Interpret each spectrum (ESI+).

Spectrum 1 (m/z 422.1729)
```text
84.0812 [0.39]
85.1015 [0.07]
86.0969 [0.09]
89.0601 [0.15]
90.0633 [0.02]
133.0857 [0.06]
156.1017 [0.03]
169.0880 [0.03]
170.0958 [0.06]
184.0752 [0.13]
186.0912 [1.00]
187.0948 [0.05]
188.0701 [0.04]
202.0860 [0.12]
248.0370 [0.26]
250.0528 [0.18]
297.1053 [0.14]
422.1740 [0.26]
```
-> Composition C20H28N3O5S+; not identified further. RT 11.5 min.
Fragment ions: 422.1740 precursor; 202.0860 C12H12NO2+; 186.0912 C12H12NO+; 86.0969 C5H12N+; 85.1015 C6H13+; 84.0812 C5H10N+

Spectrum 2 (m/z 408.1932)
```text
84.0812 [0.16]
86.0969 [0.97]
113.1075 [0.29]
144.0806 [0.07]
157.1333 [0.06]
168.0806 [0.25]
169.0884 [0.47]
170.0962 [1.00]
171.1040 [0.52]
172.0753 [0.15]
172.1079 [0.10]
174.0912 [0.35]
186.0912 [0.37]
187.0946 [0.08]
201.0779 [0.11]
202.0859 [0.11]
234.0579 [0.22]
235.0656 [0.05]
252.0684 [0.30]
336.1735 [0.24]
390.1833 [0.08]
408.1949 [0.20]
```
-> Likely formula C20H29N3O4S ([M+H]+, ion C20H30N3O4S+). RT 11.5 min.
Fragment ions: 408.1949 precursor; 202.0859 C12H12NO2+; 186.0912 C12H12NO+; 174.0912 C11H12NO+; 172.0753 C11H10NO+; 171.1040 C12H13N+•; 170.0962 C12H12N+; 169.0884 C12H11N+•; 157.1333 C8H17N2O+; 144.0806 C10H10N+; 113.1075 C6H13N2+; 86.0969 C5H12N+; 84.0812 C5H10N+
Ranked candidates for C20H29N3O4S [M+H]+: CC(O)C(=O)NCCCCCNS(=O)(=O)c1cccc2c(N(C)C)cccc12 (in silico) 0.21; something else 0.79

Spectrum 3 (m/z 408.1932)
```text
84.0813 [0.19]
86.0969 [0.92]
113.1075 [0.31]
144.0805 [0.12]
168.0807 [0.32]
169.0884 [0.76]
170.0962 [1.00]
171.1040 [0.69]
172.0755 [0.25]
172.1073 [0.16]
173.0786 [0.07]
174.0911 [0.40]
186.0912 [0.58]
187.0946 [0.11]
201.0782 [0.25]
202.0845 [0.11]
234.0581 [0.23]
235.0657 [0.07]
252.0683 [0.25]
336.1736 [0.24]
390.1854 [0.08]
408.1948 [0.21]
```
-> Likely formula C20H29N3O4S ([M+H]+, ion C20H30N3O4S+). Likely class: Naphthalenes. RT 11.5 min.
Fragment ions: 408.1948 precursor; 390.1854 C20H28N3O3S+; 234.0581 C12H12NO2S+; 201.0782 C12H11NO2+•; 186.0912 C12H12NO+; 174.0911 C11H12NO+; 172.0755 C11H10NO+; 171.1040 C12H13N+•; 170.0962 C12H12N+; 169.0884 C12H11N+•; 144.0805 C10H10N+; 113.1075 C6H13N2+; 86.0969 C5H12N+; 84.0813 C5H10N+
Ranked candidates for C20H29N3O4S [M+H]+: CC(O)C(=O)NCCCCCNS(=O)(=O)c1cccc2c(N(C)C)cccc12 (in silico) 0.21; something else 0.79

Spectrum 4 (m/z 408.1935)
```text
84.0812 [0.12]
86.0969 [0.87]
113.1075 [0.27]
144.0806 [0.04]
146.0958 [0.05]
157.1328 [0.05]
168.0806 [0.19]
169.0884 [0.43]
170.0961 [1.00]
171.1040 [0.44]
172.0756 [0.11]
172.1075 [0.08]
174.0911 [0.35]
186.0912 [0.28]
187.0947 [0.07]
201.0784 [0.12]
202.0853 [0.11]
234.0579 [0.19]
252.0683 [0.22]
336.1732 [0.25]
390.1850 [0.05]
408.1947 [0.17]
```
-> Likely formula C20H29N3O4S ([M+H]+, ion C20H30N3O4S+). Likely class: Naphthalenes. RT 11.5 min.
Fragment ions: 408.1947 precursor; 390.1850 C20H28N3O3S+; 201.0784 C12H11NO2+•; 186.0912 C12H12NO+; 174.0911 C11H12NO+; 172.0756 C11H10NO+; 171.1040 C12H13N+•; 170.0961 C12H12N+; 169.0884 C12H11N+•; 146.0958 C10H12N+; 144.0806 C10H10N+; 113.1075 C6H13N2+; 86.0969 C5H12N+; 84.0812 C5H10N+
Ranked candidates for C20H29N3O4S [M+H]+: CC(O)C(=O)NCCCCCNS(=O)(=O)c1cccc2c(N(C)C)cccc12 (in silico) 0.21; something else 0.79

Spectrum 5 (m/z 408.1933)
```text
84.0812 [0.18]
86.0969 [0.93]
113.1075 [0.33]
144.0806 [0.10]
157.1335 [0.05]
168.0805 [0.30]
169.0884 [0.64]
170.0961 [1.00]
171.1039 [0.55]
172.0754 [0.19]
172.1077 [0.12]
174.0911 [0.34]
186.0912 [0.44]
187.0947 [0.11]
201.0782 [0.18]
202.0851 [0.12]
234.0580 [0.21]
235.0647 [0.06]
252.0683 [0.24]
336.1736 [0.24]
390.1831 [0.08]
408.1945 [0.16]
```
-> Likely formula C20H29N3O4S ([M+H]+, ion C20H30N3O4S+). Likely class: Naphthalenes. RT 11.5 min.
Fragment ions: 408.1945 precursor; 234.0580 C12H12NO2S+; 201.0782 C12H11NO2+•; 186.0912 C12H12NO+; 174.0911 C11H12NO+; 172.0754 C11H10NO+; 171.1039 C12H13N+•; 170.0961 C12H12N+; 169.0884 C12H11N+•; 157.1335 C8H17N2O+; 144.0806 C10H10N+; 113.1075 C6H13N2+; 86.0969 C5H12N+; 84.0812 C5H10N+
Ranked candidates for C20H29N3O4S [M+H]+: CC(O)C(=O)NCCCCCNS(=O)(=O)c1cccc2c(N(C)C)cccc12 (in silico) 0.21; something else 0.79

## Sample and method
Source given for the study: environmental samples
Study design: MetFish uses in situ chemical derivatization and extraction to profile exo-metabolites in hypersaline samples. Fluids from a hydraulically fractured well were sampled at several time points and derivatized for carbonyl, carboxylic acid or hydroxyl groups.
Method: carboxylic derivatization
Data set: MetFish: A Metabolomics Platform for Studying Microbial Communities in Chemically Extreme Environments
